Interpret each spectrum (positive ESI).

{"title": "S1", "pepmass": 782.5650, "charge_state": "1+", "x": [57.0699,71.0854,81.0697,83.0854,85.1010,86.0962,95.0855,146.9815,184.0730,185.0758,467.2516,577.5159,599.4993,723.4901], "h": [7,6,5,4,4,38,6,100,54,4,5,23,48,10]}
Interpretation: [M+Na]+ of PC 34:1, C42H82NO8P. Estimated probability 0.92. RT = 736 s.
Assigned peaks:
- 723.4901: C39H73NaO8P+ loss of C3H9N
- 599.4993: C37H68NaO4+
- 467.2516: C23H41NaO6P+
- 146.9815: C2H5NaO4P+
- 95.0855: C7H11+
- 86.0962: C5H12N+
- 83.0854: C6H11+
- 81.0697: C6H9+
- 71.0854: C5H11+
- 57.0699: C4H9+

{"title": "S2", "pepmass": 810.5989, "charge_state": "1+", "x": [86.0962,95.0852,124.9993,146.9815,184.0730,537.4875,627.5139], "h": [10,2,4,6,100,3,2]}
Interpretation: Likely formula C46H84NO8P ([M+H]+, ion C46H85NO8P+). Class: Glycerophospholipids. Estimated probability 0.97. RT = 737 s.
Assigned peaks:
- 184.0730: C5H15NO4P+
- 124.9993: C2H6O4P+
- 86.0962: C5H12N+

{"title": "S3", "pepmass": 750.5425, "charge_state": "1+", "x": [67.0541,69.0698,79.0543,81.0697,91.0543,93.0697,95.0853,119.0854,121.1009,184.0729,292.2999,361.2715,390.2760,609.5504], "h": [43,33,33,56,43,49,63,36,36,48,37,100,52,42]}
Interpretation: The ion is C43H77NO7P+. Class: Glycerophospholipids. Estimated probability 1.00. RT = 739 s.
Assigned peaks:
- 390.2760: C20H41NO4P+
- 361.2715: C23H37O3+
- 292.2999: C20H38N+
- 184.0729: C5H15NO4P+
- 121.1009: C9H13+
- 119.0854: C9H11+
- 95.0853: C7H11+
- 93.0697: C7H9+
- 91.0543: C7H7+
- 81.0697: C6H9+
- 79.0543: C6H7+
- 69.0698: C5H9+
- 67.0541: C5H7+

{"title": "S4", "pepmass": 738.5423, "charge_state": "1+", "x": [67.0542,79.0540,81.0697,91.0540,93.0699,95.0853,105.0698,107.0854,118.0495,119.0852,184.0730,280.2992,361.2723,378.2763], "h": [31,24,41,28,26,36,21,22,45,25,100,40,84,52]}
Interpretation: ether phosphatidylcholine; PC O-34:5; C42H76NO7P; [M+H]+. RT = 739 s.
Assigned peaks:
- 378.2763: C19H41NO4P+
- 361.2723: C23H37O3+
- 280.2992: C19H38N+
- 184.0730: C5H15NO4P+
- 119.0852: C9H11+
- 118.0495: C4H8NO3+
- 107.0854: C8H11+
- 105.0698: C8H9+
- 95.0853: C7H11+
- 93.0699: C7H9+
- 91.0540: C7H7+
- 81.0697: C6H9+
- 79.0540: C6H7+
- 67.0542: C5H7+

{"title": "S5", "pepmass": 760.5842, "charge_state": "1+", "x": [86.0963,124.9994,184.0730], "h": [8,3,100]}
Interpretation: Likely formula C42H82NO8P ([M+H]+, ion C42H83NO8P+). Class: Glycerophospholipids. Estimated probability 0.94. RT = 739 s.
Assigned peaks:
- 184.0730: C5H15NO4P+
- 86.0963: C5H12N+

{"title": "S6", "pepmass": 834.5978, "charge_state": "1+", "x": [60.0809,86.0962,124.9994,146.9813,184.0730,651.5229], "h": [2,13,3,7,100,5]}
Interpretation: [M+H]+ of PC 40:6, C48H84NO8P. Estimated probability 0.98. RT = 745 s.
Assigned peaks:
- 184.0730: C5H15NO4P+
- 86.0962: C5H12N+

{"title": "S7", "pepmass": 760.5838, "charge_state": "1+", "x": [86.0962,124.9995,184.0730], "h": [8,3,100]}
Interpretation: Likely formula C42H82NO8P ([M+H]+, ion C42H83NO8P+). Class: Glycerophospholipids. Estimated probability 0.94. RT = 746 s.
Assigned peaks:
- 184.0730: C5H15NO4P+
- 86.0962: C5H12N+

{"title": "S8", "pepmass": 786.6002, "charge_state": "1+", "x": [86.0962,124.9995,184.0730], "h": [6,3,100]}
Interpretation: The ion is C44H85NO8P+. Class: Glycerophospholipids. Estimated probability 1.00. RT = 750 s.
Assigned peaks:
- 184.0730: C5H15NO4P+
- 86.0962: C5H12N+

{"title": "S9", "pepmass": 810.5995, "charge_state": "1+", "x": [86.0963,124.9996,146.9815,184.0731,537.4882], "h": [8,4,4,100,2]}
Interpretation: Likely formula C46H84NO8P ([M+H]+, ion C46H85NO8P+). Class: Glycerophospholipids. Estimated probability 0.93. RT = 751 s.
Assigned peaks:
- 184.0731: C5H15NO4P+
- 124.9996: C2H6O4P+
- 86.0963: C5H12N+

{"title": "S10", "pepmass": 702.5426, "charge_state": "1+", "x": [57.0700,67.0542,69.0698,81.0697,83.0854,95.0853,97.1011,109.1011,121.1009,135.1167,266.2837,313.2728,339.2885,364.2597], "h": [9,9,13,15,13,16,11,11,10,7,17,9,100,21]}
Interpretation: The ion is C39H77NO7P+. Estimated probability 0.99. RT = 752 s.
Assigned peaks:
- 364.2597: C18H39NO4P+
- 339.2885: C21H39O3+
- 313.2728: C19H37O3+
- 266.2837: C18H36N+
- 135.1167: C10H15+
- 121.1009: C9H13+
- 109.1011: C8H13+
- 97.1011: C7H13+
- 95.0853: C7H11+
- 83.0854: C6H11+
- 81.0697: C6H9+
- 69.0698: C5H9+
- 67.0542: C5H7+
- 57.0700: C4H9+

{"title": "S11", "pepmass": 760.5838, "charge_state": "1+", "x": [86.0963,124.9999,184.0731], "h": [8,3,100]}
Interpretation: Fragments are those of a phosphatidylcholine. Mass fits PC 34:1, C42H82NO8P, as [M+H]+. RT = 752 s.
Assigned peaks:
- 184.0731: C5H15NO4P+
- 86.0963: C5H12N+

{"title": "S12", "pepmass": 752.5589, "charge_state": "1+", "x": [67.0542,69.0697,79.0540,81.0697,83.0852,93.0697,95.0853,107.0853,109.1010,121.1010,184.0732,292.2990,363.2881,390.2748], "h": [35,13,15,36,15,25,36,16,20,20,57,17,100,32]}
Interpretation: The ion is C43H79NO7P+. Class: Glycerophospholipids. Estimated probability 0.99. RT = 753 s.
Assigned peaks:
- 390.2748: C20H41NO4P+
- 363.2881: C23H39O3+
- 292.2990: C20H38N+
- 184.0732: C5H15NO4P+
- 121.1010: C9H13+
- 109.1010: C8H13+
- 107.0853: C8H11+
- 95.0853: C7H11+
- 93.0697: C7H9+
- 83.0852: C6H11+
- 81.0697: C6H9+
- 79.0540: C6H7+
- 69.0697: C5H9+
- 67.0542: C5H7+

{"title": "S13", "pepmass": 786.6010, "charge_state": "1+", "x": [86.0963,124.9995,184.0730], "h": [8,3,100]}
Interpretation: Lipid: PC 36:2 (C44H84NO8P, [M+H]+). RT = 756 s.
Assigned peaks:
- 184.0730: C5H15NO4P+
- 86.0963: C5H12N+

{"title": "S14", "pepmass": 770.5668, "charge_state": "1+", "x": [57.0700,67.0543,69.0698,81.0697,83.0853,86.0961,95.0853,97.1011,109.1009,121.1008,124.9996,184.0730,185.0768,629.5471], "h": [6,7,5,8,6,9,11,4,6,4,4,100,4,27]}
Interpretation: The ion is C43H81NO8P+. Estimated probability 0.99. RT = 757 s.
Assigned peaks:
- 629.5471: C41H73O4+
- 184.0730: C5H15NO4P+
- 109.1009: C8H13+
- 95.0853: C7H11+
- 86.0961: C5H12N+
- 83.0853: C6H11+
- 81.0697: C6H9+
- 69.0698: C5H9+
- 67.0543: C5H7+
- 57.0700: C4H9+

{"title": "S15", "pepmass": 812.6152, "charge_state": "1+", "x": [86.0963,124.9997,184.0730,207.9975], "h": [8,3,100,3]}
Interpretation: Lipid: PC 38:3 (C46H86NO8P, [M+H]+). RT = 758 s.
Assigned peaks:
- 184.0730: C5H15NO4P+
- 86.0963: C5H12N+

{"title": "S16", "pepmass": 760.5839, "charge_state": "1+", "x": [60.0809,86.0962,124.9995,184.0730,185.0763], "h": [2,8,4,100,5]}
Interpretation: Lipid: PC 34:1 (C42H82NO8P, [M+H]+). RT = 759 s.
Assigned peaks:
- 184.0730: C5H15NO4P+
- 86.0962: C5H12N+

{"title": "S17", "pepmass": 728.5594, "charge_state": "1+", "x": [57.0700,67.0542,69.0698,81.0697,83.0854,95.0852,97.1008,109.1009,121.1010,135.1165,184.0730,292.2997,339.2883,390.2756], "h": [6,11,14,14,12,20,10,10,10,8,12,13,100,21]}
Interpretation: The ion is C41H79NO7P+. Class: Glycerophospholipids. Estimated probability 1.00. RT = 761 s.
Assigned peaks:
- 390.2756: C20H41NO4P+
- 339.2883: C21H39O3+
- 292.2997: C20H38N+
- 184.0730: C5H15NO4P+
- 135.1165: C10H15+
- 121.1010: C9H13+
- 109.1009: C8H13+
- 97.1008: C7H13+
- 95.0852: C7H11+
- 83.0854: C6H11+
- 81.0697: C6H9+
- 69.0698: C5H9+
- 67.0542: C5H7+
- 57.0700: C4H9+

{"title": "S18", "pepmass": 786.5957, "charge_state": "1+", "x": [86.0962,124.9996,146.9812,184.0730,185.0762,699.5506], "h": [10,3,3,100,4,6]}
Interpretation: The ion is C44H85NO8P+. Class: Glycerophospholipids. Estimated probability 1.00. RT = 763 s.
Assigned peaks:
- 184.0730: C5H15NO4P+
- 86.0962: C5H12N+

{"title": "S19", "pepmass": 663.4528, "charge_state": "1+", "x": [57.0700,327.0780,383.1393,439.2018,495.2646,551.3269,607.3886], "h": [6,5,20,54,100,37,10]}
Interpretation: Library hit: Tris(2,4-di-tert-butylphenyl)phosphate; C42H63O4P; [M+H]+; C(C)(C)(C)c1ccc(OP(=O)(Oc2ccc(C(C)(C)C)cc2C(C)(C)C)Oc2ccc(C(C)(C)C)cc2C(C)(C)C)c(C(C)(C)C)c1. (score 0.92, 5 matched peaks). RT = 764 s.
Assigned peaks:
- 607.3886: C38H56O4P+ loss of C4H8
- 551.3269: C34H48O4P+
- 495.2646: C30H40O4P+
- 439.2018: C26H32O4P+
- 383.1393: C22H24O4P+

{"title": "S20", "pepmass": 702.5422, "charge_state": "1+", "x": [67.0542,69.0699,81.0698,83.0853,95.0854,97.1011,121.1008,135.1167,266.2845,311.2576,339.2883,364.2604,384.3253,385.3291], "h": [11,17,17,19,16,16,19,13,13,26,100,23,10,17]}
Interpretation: Likely formula C39H76NO7P ([M+H]+, ion C39H77NO7P+). Class: Glycerophospholipids. Estimated probability 0.91. RT = 765 s.
Assigned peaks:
- 385.3291: C23H45O4+
- 384.3253: C26H42NO+
- 364.2604: C18H39NO4P+
- 339.2883: C21H39O3+
- 311.2576: C19H35O3+
- 266.2845: C18H36N+
- 135.1167: C10H15+
- 121.1008: C9H13+
- 97.1011: C7H13+
- 95.0854: C7H11+
- 83.0853: C6H11+
- 81.0698: C6H9+
- 69.0699: C5H9+
- 67.0542: C5H7+

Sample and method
Organism or sample type: Homo sapiens
Mass spectrometer: Thermo Q Exactive Orbitrap
This injection: material: lung cancer cells; time: 24 hours; strain: A549; method: reversed phase C18, positive mode; genotype: wild type; chromatography: Reversed phase; Phenomenex Kinetex C18 (150 x 2.1mm,2.6um)
Dataset: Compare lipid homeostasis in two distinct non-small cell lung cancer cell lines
